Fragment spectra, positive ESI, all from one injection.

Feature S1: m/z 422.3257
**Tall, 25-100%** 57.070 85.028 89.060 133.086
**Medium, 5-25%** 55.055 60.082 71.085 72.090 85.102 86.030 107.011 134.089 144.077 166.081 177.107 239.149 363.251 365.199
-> acylcarnitine; CAR 18:3; C25H43NO4; [M+H]+. Retention time: 932 s.
Peaks: m/z 55.055 C4H7+ | m/z 57.070 C4H9+ | m/z 60.082 C3H10N+ | m/z 71.085 C5H11+ | m/z 85.028 C4H5O2+

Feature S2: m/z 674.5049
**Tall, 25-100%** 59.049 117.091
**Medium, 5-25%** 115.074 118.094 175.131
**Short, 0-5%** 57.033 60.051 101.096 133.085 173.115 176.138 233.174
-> [M+NH4]+ of C33H68O12: PPG (11), CC(O)COC(C)COC(C)COC(C)COC(C)COC(C)COC(C)COC(C)COC(C)COC(C)COC(C)CO. Likely class: Organooxygen compounds. (p = 0.94). Retention time: 876 s.
Chance of each structure for C33H68O12 [M+NH4]+: 94% PPG (11), CC(O)COC(C)COC(C)COC(C)COC(C)COC(C)COC(C)COC(C)COC(C)COC(C)COC(C)CO | 6% not listed
Peaks: m/z 57.033 C3H5O+ | m/z 59.049 C3H7O+ | m/z 101.096 C6H13O+ | m/z 117.091 C6H13O2+ | m/z 233.174 C12H25O4+

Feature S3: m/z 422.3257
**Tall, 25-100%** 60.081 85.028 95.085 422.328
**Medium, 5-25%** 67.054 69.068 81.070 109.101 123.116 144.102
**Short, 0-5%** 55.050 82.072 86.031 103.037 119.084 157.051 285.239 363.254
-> [M+H]+ of CAR 18:3, C25H43NO4 (rule-based lipid annotation). Double-bond position and branching are not determined. Retention time: 877 s.
Peaks: m/z 60.081 C3H10N+ | m/z 67.054 C5H7+ | m/z 81.070 C6H9+ | m/z 85.028 C4H5O2+ | m/z 95.085 C7H11+ | m/z 109.101 C8H13+ | m/z 123.116 C9H15+ | m/z 144.102 C7H14NO2+ | m/z 422.328 precursor

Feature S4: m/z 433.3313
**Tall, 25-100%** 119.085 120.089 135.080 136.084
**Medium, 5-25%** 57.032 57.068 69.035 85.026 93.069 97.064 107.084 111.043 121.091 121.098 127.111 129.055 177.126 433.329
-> Composition C27H45O4+; not identified further. (p = 0.93). Retention time: 868 s.
Chance of each structure: 27% Calcitetrol, C=C1C(=CC=C2CCCC3(C)C2CCC3C(C)CCC(O)C(C)(C)O)CC(O)CC1O as [M+H]+ | 3% CCC1C(O)C2C(CC(O)C3(C)C(C(C)CC(C)C(=O)O)CCC23)C2(C)CCC(O)CC12 as [M+H-H2O]+ | 70% not listed
Peaks: m/z 93.069 C7H9+ | m/z 97.064 C6H9O+ | m/z 111.043 C6H7O2+ | m/z 119.085 C9H11+ | m/z 127.111 C8H15O+ | m/z 129.055 C6H9O3+ | m/z 135.080 C9H11O+ | m/z 177.126 C12H17O+ | m/z 433.329 precursor

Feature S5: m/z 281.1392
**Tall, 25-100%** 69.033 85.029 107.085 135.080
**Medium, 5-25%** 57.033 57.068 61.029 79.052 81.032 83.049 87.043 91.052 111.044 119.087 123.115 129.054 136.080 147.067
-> Composition C15H21O5+; not identified further. (p = 1.00). Retention time: 864 s.
Chance of each structure for C15H22O6 [M+H-H2O]+: 27% Cc1ccc(C2OC(CO)C(O)C(C(O)CO)O2)cc1C | 9% Cc1ccc(C2OCC(O)C(C(O)C(O)CO)O2)cc1C | 7% Cc1ccc(C2OCC(O)C(C(O)C(O)CO)O2)c(C)c1 | 57% not listed
Peaks: m/z 57.033 C3H5O+ | m/z 61.029 C2H5O2+ | m/z 69.033 C4H5O+ | m/z 83.049 C5H7O+ | m/z 87.043 C4H7O2+ | m/z 107.085 C8H11+ | m/z 111.044 C6H7O2+ | m/z 129.054 C6H9O3+ | m/z 135.080 C9H11O+

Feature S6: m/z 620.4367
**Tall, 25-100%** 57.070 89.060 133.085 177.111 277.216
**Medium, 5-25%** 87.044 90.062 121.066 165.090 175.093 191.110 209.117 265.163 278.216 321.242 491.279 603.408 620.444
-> C32H62NO10+; most likely C32H58O10 as [M+NH4]+. No structure assigned. (p = 0.97). Retention time: 908 s.
Chance of each structure for C32H58O10 [M+NH4]+: 48% Igepal CA, CC(C)(C)CC(C)(C)c1ccc(OCCOCCOCCOCCOCCOCCOCCOCCOCCO)cc1 | 10% CCCCCCCCc1ccc(OCCOCCOCCOCCOCCOCCOCCOCCOCCO)cc1 | 42% not listed
Peaks: m/z 57.070 C4H9+ | m/z 87.044 C4H7O2+ | m/z 89.060 C4H9O2+ | m/z 133.085 C6H13O3+ | m/z 177.111 C8H17O4+ | m/z 209.117 C12H17O3+ | m/z 277.216 C18H29O2+ | m/z 321.242 C20H33O3+ | m/z 603.408 C32H59O10+ loss of NH3

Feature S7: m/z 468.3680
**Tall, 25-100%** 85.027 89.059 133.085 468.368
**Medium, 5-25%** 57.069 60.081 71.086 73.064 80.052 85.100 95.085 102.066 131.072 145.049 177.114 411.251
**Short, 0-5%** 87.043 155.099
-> CAR 20:2;O, C27H49NO5, [M+H]+; acylcarnitine by its class-specific fragments. The places of the oxygens and of any double bond are not determined. Retention time: 898 s.
Peaks: m/z 57.069 C4H9+ | m/z 60.081 C3H10N+ | m/z 71.086 C5H11+ | m/z 73.064 C4H9O+ | m/z 85.100 C6H13+ | m/z 87.043 C4H7O2+ | m/z 95.085 C7H11+ | m/z 145.049 C6H9O4+ | m/z 468.368 precursor

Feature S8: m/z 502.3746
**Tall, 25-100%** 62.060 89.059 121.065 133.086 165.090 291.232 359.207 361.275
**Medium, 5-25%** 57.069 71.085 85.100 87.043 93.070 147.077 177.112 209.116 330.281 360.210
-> Composition C27H52NO7+; not identified further. Likely class: Benzene and substituted derivatives. (p = 1.00). Retention time: 935 s.
Peaks: m/z 57.069 C4H9+ | m/z 71.085 C5H11+ | m/z 85.100 C6H13+ | m/z 87.043 C4H7O2+ | m/z 93.070 C7H9+ | m/z 121.065 C8H9O+ | m/z 165.090 C10H13O2+ | m/z 209.116 C12H17O3+ | m/z 359.207 C18H31O7+

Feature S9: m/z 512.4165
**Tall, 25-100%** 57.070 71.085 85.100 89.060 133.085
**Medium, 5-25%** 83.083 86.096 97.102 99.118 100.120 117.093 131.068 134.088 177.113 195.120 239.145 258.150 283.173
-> C26H58NO8+; most likely C26H54O8 as [M+NH4]+. No structure assigned. (p = 0.97). Retention time: 934 s.
Chance of each structure for C26H54O8 [M+NH4]+: 52% Dodecylheptaglycol, CCCCCCCCCCCCOCCOCCOCCOCCOCCOCCOCCO | 48% not listed
Peaks: m/z 57.070 C4H9+ | m/z 71.085 C5H11+ | m/z 85.100 C6H13+ | m/z 89.060 C4H9O2+ | m/z 99.118 C7H15+ | m/z 133.085 C6H13O3+ | m/z 177.113 C8H17O4+

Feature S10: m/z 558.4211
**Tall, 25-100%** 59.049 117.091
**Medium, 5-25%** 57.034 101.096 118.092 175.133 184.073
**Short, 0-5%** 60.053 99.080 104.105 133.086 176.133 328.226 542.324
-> [M+NH4]+ of C27H56O10: PPG (9), CC(O)COC(C)COC(C)COC(C)COC(C)COC(C)COC(C)COC(C)COC(C)CO. Likely class: Organooxygen compounds. (p = 0.94). Retention time: 844 s.
Chance of each structure for C27H56O10 [M+NH4]+: 94% PPG (9), CC(O)COC(C)COC(C)COC(C)COC(C)COC(C)COC(C)COC(C)COC(C)CO | 6% not listed
Peaks: m/z 57.034 C3H5O+ | m/z 59.049 C3H7O+ | m/z 101.096 C6H13O+ | m/z 117.091 C6H13O2+ | m/z 175.133 C9H19O3+ | m/z 184.073 C9H12O4+•

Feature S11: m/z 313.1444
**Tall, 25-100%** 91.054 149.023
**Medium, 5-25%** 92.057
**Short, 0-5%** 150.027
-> Benzyl butyl phthalate, CCCCOC(=O)c1ccccc1C(=O)OCc1ccccc1 or a close isomer (C19H20O4, [M+H]+). Likely class: Benzene and substituted derivatives. (p = 0.94). Retention time: 907 s.
Chance of each structure for C19H20O4 [M+H]+: 94% Benzyl butyl phthalate, CCCCOC(=O)c1ccccc1C(=O)OCc1ccccc1 | 6% not listed
Peaks: m/z 91.054 C7H7+ | m/z 149.023 C8H5O3+

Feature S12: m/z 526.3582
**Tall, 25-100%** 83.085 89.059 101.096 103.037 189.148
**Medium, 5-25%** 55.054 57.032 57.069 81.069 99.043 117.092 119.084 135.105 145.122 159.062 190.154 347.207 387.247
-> C25H52NO10+; most likely C25H48O10 as [M+NH4]+. No structure assigned. (p = 0.93). Retention time: 887 s.
Chance of each structure for C25H48O10 [M+NH4]+: 34% bis[2-[2-(2-butoxyethoxy)ethoxy]ethyl] pentanedioate, CCCCOCCOCCOCCOC(=O)CCCC(=O)OCCOCCOCCOCCCC | 3% CCCCOCCOCCOCCOC(=O)CCC(CCOCCOCCOCCCC)C(=O)O | 63% not listed
Peaks: m/z 55.054 C4H7+ | m/z 57.069 C4H9+ | m/z 81.069 C6H9+ | m/z 83.085 C6H11+ | m/z 89.059 C4H9O2+ | m/z 99.043 C5H7O2+ | m/z 101.096 C6H13O+ | m/z 117.092 C6H13O2+ | m/z 145.122 C8H17O2+ | m/z 189.148 C10H21O3+

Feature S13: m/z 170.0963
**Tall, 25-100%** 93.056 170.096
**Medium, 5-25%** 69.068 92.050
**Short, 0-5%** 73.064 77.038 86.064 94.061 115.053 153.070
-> Composition C12H12N+; not identified further. Likely class: Benzene and substituted derivatives. (p = 1.00). Retention time: 875 s.
Peaks: m/z 77.038 C6H5+ loss of C6H7N | m/z 92.050 C6H6N+ loss of C6H6 | m/z 93.056 C6H7N+• | m/z 153.070 C12H9+ loss of NH3 | m/z 170.096 precursor

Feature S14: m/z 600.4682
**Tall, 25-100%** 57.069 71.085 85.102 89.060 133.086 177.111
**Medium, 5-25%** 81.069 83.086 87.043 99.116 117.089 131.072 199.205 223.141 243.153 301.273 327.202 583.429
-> [M+NH4]+ of C30H62O10. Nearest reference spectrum Polidocanol, O(CCOCCOCCCCCCCCCCCC)CCOCCOCCOCCOCCOCCOCCO; the fit is partial, so an isomer is as likely. Branching and double-bond position are not determined by this spectrum. Belongs to Organooxygen compounds. Retention time: 935 s.
Peaks: m/z 57.069 C4H9+ | m/z 71.085 C5H11+ | m/z 85.102 C6H13+ | m/z 89.060 C4H9O2+ | m/z 133.086 C6H13O3+ | m/z 177.111 C8H17O4+ | m/z 301.273 C18H37O3+

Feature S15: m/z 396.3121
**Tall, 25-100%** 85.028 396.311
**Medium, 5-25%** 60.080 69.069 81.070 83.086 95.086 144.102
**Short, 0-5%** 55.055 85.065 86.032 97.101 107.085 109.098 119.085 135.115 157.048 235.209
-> Lipid: CAR 16:2 (C23H41NO4, [M+H]+). Retention time: 867 s.
Peaks: m/z 60.080 C3H10N+ | m/z 69.069 C5H9+ | m/z 81.070 C6H9+ | m/z 83.086 C6H11+ | m/z 85.028 C4H5O2+ | m/z 95.086 C7H11+ | m/z 97.101 C7H13+ | m/z 119.085 C9H11+ | m/z 144.102 C7H14NO2+ | m/z 396.311 precursor

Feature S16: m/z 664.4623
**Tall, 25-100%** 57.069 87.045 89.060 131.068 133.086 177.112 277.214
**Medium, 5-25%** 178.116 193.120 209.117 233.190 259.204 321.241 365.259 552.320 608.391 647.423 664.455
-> C34H66NO11+; most likely C34H62O11 as [M+NH4]+. No structure assigned. (p = 0.94). Retention time: 907 s.
Chance of each structure for C34H62O11 [M+NH4]+: 48% Oxtoxynol-10, CC(C)(C)CC(C)(C)c1ccc(OCCOCCOCCOCCOCCOCCOCCOCCOCCOCCO)cc1 | 10% CCCCCCCCc1ccc(OCCOCCOCCOCCOCCOCCOCCOCCOCCOCCO)cc1 | 42% not listed
Peaks: m/z 87.045 C4H7O2+ | m/z 89.060 C4H9O2+ | m/z 133.086 C6H13O3+ | m/z 177.112 C8H17O4+ | m/z 209.117 C12H17O3+ | m/z 233.190 C16H25O+ | m/z 321.241 C20H33O3+ | m/z 664.455 precursor

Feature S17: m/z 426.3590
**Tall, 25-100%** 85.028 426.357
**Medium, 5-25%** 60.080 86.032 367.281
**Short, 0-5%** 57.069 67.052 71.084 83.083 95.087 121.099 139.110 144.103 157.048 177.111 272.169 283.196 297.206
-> Lipid CAR 18:1 (C25H47NO4, [M+H]+), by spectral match. Retention time: 933 s.
Peaks: m/z 60.080 C3H10N+ | m/z 85.028 C4H5O2+ | m/z 426.357 precursor

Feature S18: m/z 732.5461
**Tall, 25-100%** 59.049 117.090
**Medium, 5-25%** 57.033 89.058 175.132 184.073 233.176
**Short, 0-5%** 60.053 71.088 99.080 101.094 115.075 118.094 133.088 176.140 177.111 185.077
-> [M+NH4]+ of C36H74O13: PPG (12), CC(O)COC(C)COC(C)COC(C)COC(C)COC(C)COC(C)COC(C)COC(C)COC(C)COC(C)COC(C)CO. Likely class: Organooxygen compounds. (p = 0.92). Retention time: 888 s.
Chance of each structure for C36H74O13 [M+NH4]+: 92% PPG (12), CC(O)COC(C)COC(C)COC(C)COC(C)COC(C)COC(C)COC(C)COC(C)COC(C)COC(C)COC(C)CO | 8% not listed
Peaks: m/z 57.033 C3H5O+ | m/z 59.049 C3H7O+ | m/z 99.080 C6H11O+ | m/z 117.090 C6H13O2+ | m/z 175.132 C9H19O3+ | m/z 184.073 C9H12O4+•

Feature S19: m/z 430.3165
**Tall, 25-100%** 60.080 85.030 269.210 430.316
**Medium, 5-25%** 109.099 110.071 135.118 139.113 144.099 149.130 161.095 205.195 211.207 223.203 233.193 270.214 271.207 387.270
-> Level 3: CAR 16:1;O2 | C23H43NO6 | [M+H]+. Retention time: 822 s.
Peaks: m/z 60.080 C3H10N+ | m/z 135.118 C10H15+ | m/z 139.113 C9H15O+ | m/z 161.095 C11H13O+ | m/z 205.195 C15H25+ | m/z 269.210 C16H29O3+ | m/z 430.316 precursor

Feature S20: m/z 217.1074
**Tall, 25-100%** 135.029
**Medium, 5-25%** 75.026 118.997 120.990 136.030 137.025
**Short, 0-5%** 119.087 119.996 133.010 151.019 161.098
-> No annotation. Retention time: 852 s.

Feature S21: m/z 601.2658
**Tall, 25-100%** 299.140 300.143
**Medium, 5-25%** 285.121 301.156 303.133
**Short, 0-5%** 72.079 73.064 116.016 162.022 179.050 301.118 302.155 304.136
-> Composition C33H37N4O7+; not identified further. Likely class: Tetrapyrroles and derivatives. (p = 0.95). Retention time: 823 s.
Peaks: m/z 285.121 C13H19NO6+• | m/z 299.140 C17H19N2O3+ | m/z 301.156 C17H21N2O3+ | m/z 303.133 C16H19N2O4+

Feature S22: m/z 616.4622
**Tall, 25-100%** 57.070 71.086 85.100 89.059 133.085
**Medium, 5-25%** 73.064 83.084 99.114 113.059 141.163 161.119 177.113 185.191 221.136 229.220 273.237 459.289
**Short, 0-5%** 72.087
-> C30H66NO11+; most likely C30H62O11 as [M+NH4]+. No structure assigned. Likely class: Organooxygen compounds. (p = 0.97). Retention time: 897 s.
Chance of each structure for C30H62O11 [M+NH4]+: 46% CCCCCCCCCCOCCOCCOCCOCCOCCOCCOCCOCCOCCOCCO | 54% not listed
Peaks: m/z 57.070 C4H9+ | m/z 71.086 C5H11+ | m/z 73.064 C4H9O+ | m/z 85.100 C6H13+ | m/z 89.059 C4H9O2+ | m/z 113.059 C6H9O2+ | m/z 133.085 C6H13O3+ | m/z 141.163 C10H21+

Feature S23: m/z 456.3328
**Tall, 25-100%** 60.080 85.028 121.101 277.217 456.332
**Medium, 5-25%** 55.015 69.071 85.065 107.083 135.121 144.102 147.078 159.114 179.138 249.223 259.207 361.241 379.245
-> Fragments are those of a acylcarnitine. Mass fits CAR 18:2;O2, C25H45NO6, as [M+H]+. Retention time: 835 s.
Peaks: m/z 60.080 C3H10N+ | m/z 69.071 C5H9+ | m/z 85.028 C4H5O2+ | m/z 85.065 C5H9O+ | m/z 121.101 C9H13+ | m/z 144.102 C7H14NO2+ | m/z 277.217 C18H29O2+ | m/z 456.332 precursor

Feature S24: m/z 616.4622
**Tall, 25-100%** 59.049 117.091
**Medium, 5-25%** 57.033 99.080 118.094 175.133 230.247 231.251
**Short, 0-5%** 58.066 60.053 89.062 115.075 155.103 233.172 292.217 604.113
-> Composition C30H66NO11+; not identified further. Likely class: Organooxygen compounds. (p = 0.99). Retention time: 861 s.
Peaks: m/z 57.033 C3H5O+ | m/z 59.049 C3H7O+ | m/z 99.080 C6H11O+ | m/z 117.091 C6H13O2+ | m/z 175.133 C9H19O3+ | m/z 230.247 C14H32NO+

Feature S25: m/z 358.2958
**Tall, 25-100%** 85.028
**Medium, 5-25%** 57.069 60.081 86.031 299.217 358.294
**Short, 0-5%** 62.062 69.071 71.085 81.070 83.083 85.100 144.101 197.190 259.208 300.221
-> Composition C20H40NO4+; not identified further. (p = 1.00). Retention time: 855 s.
Peaks: m/z 57.069 C4H9+ | m/z 60.081 C3H10N+ | m/z 85.028 C4H5O2+ | m/z 358.294 precursor

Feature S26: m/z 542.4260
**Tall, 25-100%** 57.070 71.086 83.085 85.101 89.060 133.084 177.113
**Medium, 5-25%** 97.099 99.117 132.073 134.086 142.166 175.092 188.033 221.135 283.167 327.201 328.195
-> C27H60NO9+; most likely C27H56O9 as [M+NH4]+. No structure assigned. Likely class: Organooxygen compounds. (p = 0.95). Retention time: 914 s.
Chance of each structure for C27H56O9 [M+NH4]+: 30% CCCCCCCCCCOCC(C)OCCOCCOCCOCCOCCOCCOCCO | 18% CCCCCCCCCCCOCCOCCOCCOCCOCCOCCOCCOCCO | 4% CCCCCCCCCCCCOCOCCOCCOCCOCCOCCOCCOCCO | 48% not listed
Peaks: m/z 57.070 C4H9+ | m/z 71.086 C5H11+ | m/z 83.085 C6H11+ | m/z 85.101 C6H13+ | m/z 89.060 C4H9O2+ | m/z 99.117 C7H15+ | m/z 327.201 C14H31O8+ | m/z 328.195 C13H30NO8+

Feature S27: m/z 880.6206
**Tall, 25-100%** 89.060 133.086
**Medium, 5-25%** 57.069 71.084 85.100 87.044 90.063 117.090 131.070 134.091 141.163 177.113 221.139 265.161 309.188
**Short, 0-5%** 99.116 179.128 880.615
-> C42H90NO17+; most likely C42H86O17 as [M+NH4]+. No structure assigned. (p = 0.91). Retention time: 900 s.
Chance of each structure for C42H86O17 [M+NH4]+: 30% CCCCCCCCCCOCCOCCOCCOCCOCCOCCOCCOCCOCCOCCOCCOCCOCCOCCOCCOCCO | 70% not listed
Peaks: m/z 57.069 C4H9+ | m/z 85.100 C6H13+ | m/z 87.044 C4H7O2+ | m/z 89.060 C4H9O2+ | m/z 99.116 C7H15+ | m/z 117.090 C6H13O2+ | m/z 131.070 C6H11O3+ | m/z 133.086 C6H13O3+ | m/z 141.163 C10H21+ | m/z 177.113 C8H17O4+ | m/z 179.128 C8H19O4+ | m/z 221.139 C10H21O5+ | m/z 880.615 precursor

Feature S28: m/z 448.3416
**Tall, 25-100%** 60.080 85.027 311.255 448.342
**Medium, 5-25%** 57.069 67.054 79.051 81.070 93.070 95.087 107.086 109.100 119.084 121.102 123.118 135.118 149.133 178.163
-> Level 3: CAR 20:4 | C27H45NO4 | [M+H]+. Retention time: 889 s.
Peaks: m/z 57.069 C4H9+ | m/z 60.080 C3H10N+ | m/z 67.054 C5H7+ | m/z 81.070 C6H9+ | m/z 85.027 C4H5O2+ | m/z 93.070 C7H9+ | m/z 107.086 C8H11+ | m/z 121.102 C9H13+ | m/z 123.118 C9H15+ | m/z 149.133 C11H17+ | m/z 448.342 precursor

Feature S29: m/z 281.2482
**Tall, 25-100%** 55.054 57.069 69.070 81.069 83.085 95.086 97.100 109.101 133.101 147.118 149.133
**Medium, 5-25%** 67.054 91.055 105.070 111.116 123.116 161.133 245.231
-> Composition C18H33O2+; not identified further. Likely class: Fatty Acyls. (p = 1.00). Retention time: 905 s.
Peaks: m/z 55.054 C4H7+ | m/z 57.069 C4H9+ | m/z 67.054 C5H7+ | m/z 69.070 C5H9+ | m/z 81.069 C6H9+ | m/z 83.085 C6H11+ | m/z 95.086 C7H11+ | m/z 105.070 C8H9+ | m/z 109.101 C8H13+ | m/z 111.116 C8H15+ | m/z 133.101 C10H13+ | m/z 149.133 C11H17+

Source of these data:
Mass spectrometer: 6545 Q-TOF LC/MS
Preparation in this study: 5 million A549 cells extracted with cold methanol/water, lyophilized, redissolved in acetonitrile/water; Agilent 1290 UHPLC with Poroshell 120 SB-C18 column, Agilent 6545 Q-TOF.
Sample: run type: pooled QC
Study: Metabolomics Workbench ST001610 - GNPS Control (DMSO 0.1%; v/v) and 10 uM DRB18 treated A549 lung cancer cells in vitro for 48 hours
